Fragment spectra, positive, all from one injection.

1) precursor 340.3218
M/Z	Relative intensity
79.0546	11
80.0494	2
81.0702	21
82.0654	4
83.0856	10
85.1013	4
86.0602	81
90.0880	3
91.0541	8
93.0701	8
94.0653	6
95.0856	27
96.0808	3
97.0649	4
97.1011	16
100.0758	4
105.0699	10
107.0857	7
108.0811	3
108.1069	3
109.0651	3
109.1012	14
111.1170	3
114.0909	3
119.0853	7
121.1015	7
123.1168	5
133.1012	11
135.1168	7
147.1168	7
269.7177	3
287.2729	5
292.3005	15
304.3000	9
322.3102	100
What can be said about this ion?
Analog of SPB 17:1;O2; mass difference +54.0470, +C4H6. Formula C21H41NO2, [M+H]+. Treat the relationship as a lead only. It comes off at 305 s.
Peaks: m/z 322.3102 C21H40NO+ (loss of H2O); m/z 304.3000 C21H38N+ (loss of 2 H2O); m/z 292.3005 C20H38N+ (loss of CH4O2); m/z 147.1168 C11H15+ (loss of C10H27NO2); m/z 135.1168 C10H15+; m/z 133.1012 C10H13+; m/z 123.1168 C9H15+; m/z 111.1170 C8H15+; m/z 109.1012 C8H13+; m/z 108.0811 C7H10N+; m/z 107.0857 C8H11+; m/z 105.0699 C8H9+; m/z 100.0758 C5H10NO+; m/z 97.1011 C7H13+; m/z 97.0649 C6H9O+; m/z 96.0808 C6H10N+; m/z 95.0856 C7H11+; m/z 94.0653 C6H8N+; m/z 93.0701 C7H9+; m/z 91.0541 C7H7+; m/z 86.0602 C4H8NO+; m/z 85.1013 C6H13+; m/z 83.0856 C6H11+; m/z 82.0654 C5H8N+; m/z 81.0702 C6H9+; m/z 80.0494 C5H6N+; m/z 79.0546 C6H7+

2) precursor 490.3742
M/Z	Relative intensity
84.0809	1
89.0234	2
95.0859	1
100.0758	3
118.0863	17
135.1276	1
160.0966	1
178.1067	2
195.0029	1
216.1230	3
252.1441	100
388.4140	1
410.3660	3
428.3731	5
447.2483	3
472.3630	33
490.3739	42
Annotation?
Tentative composition C26H52NO7+. It comes off at 306 s.
Peaks: m/z 490.3739 precursor; m/z 472.3630 C26H50NO6+ (loss of H2O); m/z 428.3731 C25H50NO4+ (loss of CH2O3); m/z 252.1441 C10H22NO6+; m/z 118.0863 C5H12NO2+

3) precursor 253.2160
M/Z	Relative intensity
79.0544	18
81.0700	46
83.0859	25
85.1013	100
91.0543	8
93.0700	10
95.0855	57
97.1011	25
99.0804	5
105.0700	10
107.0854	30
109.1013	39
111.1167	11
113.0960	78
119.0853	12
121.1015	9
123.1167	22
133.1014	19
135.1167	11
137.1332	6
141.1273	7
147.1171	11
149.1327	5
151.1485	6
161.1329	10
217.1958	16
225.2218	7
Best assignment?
Composition C16H29O2+; not identified further. Likely class: Fatty Acyls. It comes off at 308 s.
Peaks: m/z 225.2218 C15H29O+ (loss of CO); m/z 217.1958 C16H25+ (loss of 2 H2O); m/z 151.1485 C11H19+ (loss of C5H10O2); m/z 149.1327 C11H17+ (loss of C5H12O2); m/z 141.1273 C9H17O+ (loss of C7H12O); m/z 137.1332 C10H17+ (loss of C6H12O2); m/z 135.1167 C10H15+ (loss of C6H14O2); m/z 133.1014 C10H13+ (loss of C6H16O2); m/z 123.1167 C9H15+ (loss of C7H14O2); m/z 119.0853 C9H11+ (loss of C7H18O2); m/z 113.0960 C7H13O+ (loss of C9H16O); m/z 111.1167 C8H15+ (loss of C8H14O2); m/z 109.1013 C8H13+ (loss of C8H16O2); m/z 107.0854 C8H11+ (loss of C8H18O2); m/z 105.0700 C8H9+ (loss of C8H20O2); m/z 99.0804 C6H11O+ (loss of C10H18O); m/z 97.1011 C7H13+ (loss of C9H16O2); m/z 95.0855 C7H11+ (loss of C9H18O2); m/z 93.0700 C7H9+ (loss of C9H20O2); m/z 91.0543 C7H7+ (loss of C9H22O2); m/z 85.1013 C6H13+ (loss of C10H16O2); m/z 83.0859 C6H11+ (loss of C10H18O2); m/z 81.0700 C6H9+ (loss of C10H20O2); m/z 79.0544 C6H7+ (loss of C10H22O2)

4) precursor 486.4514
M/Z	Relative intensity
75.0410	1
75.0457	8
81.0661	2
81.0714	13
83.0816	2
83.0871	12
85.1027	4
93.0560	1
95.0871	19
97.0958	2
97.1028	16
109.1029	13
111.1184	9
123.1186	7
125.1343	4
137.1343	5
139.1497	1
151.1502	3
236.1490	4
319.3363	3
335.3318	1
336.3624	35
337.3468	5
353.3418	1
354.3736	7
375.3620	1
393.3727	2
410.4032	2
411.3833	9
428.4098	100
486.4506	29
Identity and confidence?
Composition C29H60NO4+; not identified further. It comes off at 309 s.
Peaks: m/z 486.4506 precursor; m/z 428.4098 C26H54NO3+ (loss of C3H6O); m/z 411.3833 C26H51O3+ (loss of C3H9NO); m/z 354.3736 C23H48NO+ (loss of C6H12O3); m/z 337.3468 C23H45O+ (loss of C6H15NO3); m/z 336.3624 C23H46N+ (loss of C6H14O4)

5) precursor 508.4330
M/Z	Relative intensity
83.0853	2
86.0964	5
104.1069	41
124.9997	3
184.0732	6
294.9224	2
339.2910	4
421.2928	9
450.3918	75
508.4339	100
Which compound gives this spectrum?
Composition C29H59NNaO4+; not identified further. Another ion of the same compound would help confirm this. It comes off at 309 s.
Peaks: m/z 508.4339 precursor; m/z 450.3918 C26H53NNaO3+ (loss of C3H6O); m/z 104.1069 C5H14NO+; m/z 86.0964 C5H12N+

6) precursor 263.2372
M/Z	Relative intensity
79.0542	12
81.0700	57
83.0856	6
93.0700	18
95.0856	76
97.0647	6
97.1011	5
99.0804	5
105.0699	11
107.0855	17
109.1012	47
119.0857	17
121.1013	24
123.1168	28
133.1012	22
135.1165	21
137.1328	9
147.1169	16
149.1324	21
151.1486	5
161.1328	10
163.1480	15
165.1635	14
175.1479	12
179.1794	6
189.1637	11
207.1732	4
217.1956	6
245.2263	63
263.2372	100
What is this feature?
Composition C18H31O+; not identified further. Likely class: Fatty Acyls. It comes off at 310 s.
Peaks: m/z 263.2372 precursor; m/z 245.2263 C18H29+ (loss of H2O); m/z 217.1956 C16H25+ (loss of C2H6O); m/z 189.1637 C14H21+ (loss of C4H10O); m/z 179.1794 C13H23+ (loss of C5H8O); m/z 175.1479 C13H19+ (loss of C5H12O); m/z 165.1635 C12H21+ (loss of C6H10O); m/z 163.1480 C12H19+ (loss of C6H12O); m/z 161.1328 C12H17+ (loss of C6H14O); m/z 151.1486 C11H19+ (loss of C7H12O); m/z 149.1324 C11H17+ (loss of C7H14O); m/z 147.1169 C11H15+ (loss of C7H16O); m/z 137.1328 C10H17+ (loss of C8H14O); m/z 135.1165 C10H15+ (loss of C8H16O); m/z 133.1012 C10H13+ (loss of C8H18O); m/z 123.1168 C9H15+ (loss of C9H16O); m/z 119.0857 C9H11+ (loss of C9H20O); m/z 109.1012 C8H13+ (loss of C10H18O); m/z 107.0855 C8H11+ (loss of C10H20O); m/z 105.0699 C8H9+ (loss of C10H22O); m/z 99.0804 C6H11O+ (loss of C12H20); m/z 97.1011 C7H13+ (loss of C11H18O); m/z 97.0647 C6H9O+ (loss of C12H22); m/z 95.0856 C7H11+ (loss of C11H20O); m/z 93.0700 C7H9+ (loss of C11H22O); m/z 83.0856 C6H11+ (loss of C12H20O); m/z 81.0700 C6H9+ (loss of C12H22O); m/z 79.0542 C6H7+ (loss of C12H24O)

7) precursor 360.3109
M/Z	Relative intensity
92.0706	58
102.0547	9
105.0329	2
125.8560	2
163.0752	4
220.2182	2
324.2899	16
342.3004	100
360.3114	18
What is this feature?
C20H42NO4+; most likely C20H41NO4 as [M+H]+. No structure assigned. It comes off at 321 s.
Peaks: m/z 360.3114 precursor; m/z 342.3004 C20H40NO3+ (loss of H2O); m/z 324.2899 C20H38NO2+ (loss of 2 H2O); m/z 102.0547 C4H8NO2+; m/z 92.0706 C3H10NO2+

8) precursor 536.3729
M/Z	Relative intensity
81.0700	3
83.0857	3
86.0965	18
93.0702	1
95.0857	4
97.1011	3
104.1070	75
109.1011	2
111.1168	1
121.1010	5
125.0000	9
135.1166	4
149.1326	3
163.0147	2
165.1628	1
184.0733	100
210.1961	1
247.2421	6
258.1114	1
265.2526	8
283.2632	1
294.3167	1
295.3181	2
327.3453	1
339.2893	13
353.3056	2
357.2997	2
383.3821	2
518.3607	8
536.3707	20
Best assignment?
Lipid: LPC 19:1 (C27H54NO7P, [M+H]+). The chain is known only by its carbons and double bonds. It comes off at 322 s.
Peaks: m/z 536.3707 precursor; m/z 518.3607 C27H53NO6P+ (loss of H2O); m/z 339.2893 C21H39O3+ (loss of C6H16NO4P); m/z 265.2526 C18H33O+; m/z 247.2421 C18H31+; m/z 184.0733 C5H15NO4P+; m/z 125.0000 C2H6O4P+; m/z 104.1070 C5H14NO+; m/z 95.0857 C7H11+; m/z 86.0965 C5H12N+

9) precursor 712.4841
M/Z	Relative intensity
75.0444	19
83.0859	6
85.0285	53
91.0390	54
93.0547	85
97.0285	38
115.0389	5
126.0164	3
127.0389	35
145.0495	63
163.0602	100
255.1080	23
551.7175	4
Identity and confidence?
C35H70NO13+; most likely C35H66O13 as [M+NH4]+. No structure assigned. It comes off at 327 s.
Peaks: m/z 255.1080 C9H19O8+; m/z 163.0602 C6H11O5+; m/z 145.0495 C6H9O4+; m/z 127.0389 C6H7O3+; m/z 115.0389 C5H7O3+; m/z 97.0285 C5H5O2+; m/z 93.0547 C3H9O3+; m/z 91.0390 C3H7O3+; m/z 85.0285 C4H5O2+; m/z 83.0859 C6H11+; m/z 75.0444 C3H7O2+

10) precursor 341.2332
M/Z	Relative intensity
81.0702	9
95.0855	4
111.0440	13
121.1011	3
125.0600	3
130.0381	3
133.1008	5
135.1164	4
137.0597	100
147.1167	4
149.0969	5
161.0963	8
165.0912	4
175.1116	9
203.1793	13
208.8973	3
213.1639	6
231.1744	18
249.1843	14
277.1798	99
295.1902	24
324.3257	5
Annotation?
C19H33O5+; most likely C19H32O5 as [M+H]+. No structure assigned. It comes off at 331 s.
Peaks: m/z 295.1902 C17H27O4+ (loss of C2H6O); m/z 277.1798 C17H25O3+ (loss of C2H8O2); m/z 249.1843 C16H25O2+ (loss of C3H8O3); m/z 231.1744 C16H23O+ (loss of C3H10O4); m/z 213.1639 C16H21+ (loss of C3H12O5); m/z 203.1793 C15H23+ (loss of C4H10O5); m/z 175.1116 C12H15O+ (loss of C7H18O4); m/z 165.0912 C10H13O2+ (loss of C9H20O3); m/z 161.0963 C11H13O+ (loss of C8H20O4); m/z 149.0969 C10H13O+ (loss of C9H20O4); m/z 147.1167 C11H15+ (loss of C8H18O5); m/z 137.0597 C8H9O2+; m/z 133.1008 C10H13+; m/z 111.0440 C6H7O2+; m/z 95.0855 C7H11+; m/z 81.0702 C6H9+
Candidates for C19H32O5 [M+H]+, with the chance of each: COC(=O)CCCCCCCCCCC1(OC)OC(=O)C(C)=C1C: 26%; CCOC(=O)CCCCCCCCCCC1(O)OC(=O)C(C)=C1C (in silico): 3%; not listed: 71%

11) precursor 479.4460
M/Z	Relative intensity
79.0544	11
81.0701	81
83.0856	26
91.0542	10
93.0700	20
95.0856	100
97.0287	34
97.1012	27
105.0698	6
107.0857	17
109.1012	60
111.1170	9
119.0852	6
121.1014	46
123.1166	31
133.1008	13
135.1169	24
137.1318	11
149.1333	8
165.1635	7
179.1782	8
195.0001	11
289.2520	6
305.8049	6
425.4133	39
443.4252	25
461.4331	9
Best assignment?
Composition C31H59O3+; not identified further. It comes off at 340 s.
Peaks: m/z 443.4252 C31H55O+ (loss of 2 H2O); m/z 425.4133 C31H53+ (loss of 3 H2O); m/z 165.1635 C12H21+; m/z 149.1333 C11H17+; m/z 137.1318 C10H17+; m/z 135.1169 C10H15+; m/z 133.1008 C10H13+; m/z 123.1166 C9H15+; m/z 119.0852 C9H11+; m/z 111.1170 C8H15+; m/z 109.1012 C8H13+; m/z 107.0857 C8H11+; m/z 105.0698 C8H9+; m/z 97.1012 C7H13+; m/z 97.0287 C5H5O2+; m/z 95.0856 C7H11+; m/z 93.0700 C7H9+; m/z 91.0542 C7H7+; m/z 83.0856 C6H11+; m/z 81.0701 C6H9+; m/z 79.0544 C6H7+

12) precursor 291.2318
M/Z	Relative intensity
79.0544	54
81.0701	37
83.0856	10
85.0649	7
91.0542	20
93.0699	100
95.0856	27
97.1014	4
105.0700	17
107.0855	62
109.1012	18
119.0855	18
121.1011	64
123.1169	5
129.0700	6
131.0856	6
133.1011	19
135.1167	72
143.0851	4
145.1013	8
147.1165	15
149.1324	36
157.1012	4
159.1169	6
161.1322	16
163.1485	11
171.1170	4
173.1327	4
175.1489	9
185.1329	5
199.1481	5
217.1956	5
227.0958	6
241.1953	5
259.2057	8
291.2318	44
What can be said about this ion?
Composition C19H31O2+; not identified further. Likely class: Fatty Acyls. It comes off at 340 s.
Peaks: m/z 291.2318 precursor; m/z 259.2057 C18H27O+ (loss of CH4O); m/z 241.1953 C18H25+ (loss of CH6O2); m/z 217.1956 C16H25+ (loss of C3H6O2); m/z 175.1489 C13H19+ (loss of C6H12O2); m/z 173.1327 C13H17+ (loss of C6H14O2); m/z 163.1485 C12H19+ (loss of C7H12O2); m/z 161.1322 C12H17+ (loss of C7H14O2); m/z 159.1169 C12H15+ (loss of C7H16O2); m/z 157.1012 C12H13+ (loss of C7H18O2); m/z 149.1324 C11H17+ (loss of C8H14O2); m/z 147.1165 C11H15+ (loss of C8H16O2); m/z 145.1013 C11H13+ (loss of C8H18O2); m/z 143.0851 C11H11+ (loss of C8H20O2); m/z 135.1167 C10H15+ (loss of C9H16O2); m/z 133.1011 C10H13+ (loss of C9H18O2); m/z 131.0856 C10H11+ (loss of C9H20O2); m/z 129.0700 C10H9+ (loss of C9H22O2); m/z 123.1169 C9H15+ (loss of C10H16O2); m/z 119.0855 C9H11+ (loss of C10H20O2); m/z 109.1012 C8H13+ (loss of C11H18O2); m/z 107.0855 C8H11+ (loss of C11H20O2); m/z 105.0700 C8H9+ (loss of C11H22O2); m/z 97.1014 C7H13+ (loss of C12H18O2); m/z 95.0856 C7H11+ (loss of C12H20O2); m/z 93.0699 C7H9+ (loss of C12H22O2); m/z 91.0542 C7H7+; m/z 85.0649 C5H9O+; m/z 83.0856 C6H11+; m/z 81.0701 C6H9+; m/z 79.0544 C6H7+

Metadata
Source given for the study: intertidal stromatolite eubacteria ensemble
MS platform: Q Exactive
Preparation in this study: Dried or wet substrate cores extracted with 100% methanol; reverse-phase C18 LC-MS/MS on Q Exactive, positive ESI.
Extract: methanol (100%)
Core depth: bottom
Method: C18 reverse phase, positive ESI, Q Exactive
Setting: Lower of pool
Material: stromatolite substrate core
Time: day 2
Data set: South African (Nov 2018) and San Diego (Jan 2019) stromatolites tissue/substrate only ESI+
